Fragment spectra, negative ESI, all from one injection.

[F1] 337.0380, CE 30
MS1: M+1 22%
strong (>30%): 257.0813 [C15H13O4- loss of SO3] 337.0378 [C15H13O7S- precursor]
weak (<5%): 79.9572
Call: C15H13O7S-; most likely C15H14O7S as [M-H]-. No structure assigned. Retention 262 s.

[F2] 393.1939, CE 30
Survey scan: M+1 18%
strong (>30%): 311.2221 [C18H31O4- loss of H2O3S] 393.1934 [C18H33O7S- precursor] 80.9650 [HO3S-]
medium (5-30%): 293.2116 [C18H29O3- loss of H4O4S]
weak (<5%): 79.9574
Call: Ion formula C18H33O7S-; adduct and structure open. Retention 262 s.

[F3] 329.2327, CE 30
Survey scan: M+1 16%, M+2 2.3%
strong (>30%): 329.2322 [C18H33O5- precursor]
weak (<5%): 199.1335 [C11H19O3-] 311.2220 [C18H31O4- loss of H2O] 201.1127 [C10H17O4-] 79.9572 181.1228 [C11H17O2-] 171.1023 [C9H15O3-] 155.1074 [C9H15O2-]
Call: Ion formula C18H33O5-; adduct and structure open. Retention 262 s.

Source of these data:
Species: Mus musculus
Instrument: Thermo Orbitrap Exploris 120
Preparation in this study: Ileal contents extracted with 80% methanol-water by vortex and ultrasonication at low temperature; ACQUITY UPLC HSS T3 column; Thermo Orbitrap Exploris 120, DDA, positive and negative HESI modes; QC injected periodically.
Run details: time: 8 weeks; treatment: sodium fluoride (gavage); dose: 24 mg/kg; strain: C57BL/6J; extract: 80% methanol-water; material: ileal contents
Study: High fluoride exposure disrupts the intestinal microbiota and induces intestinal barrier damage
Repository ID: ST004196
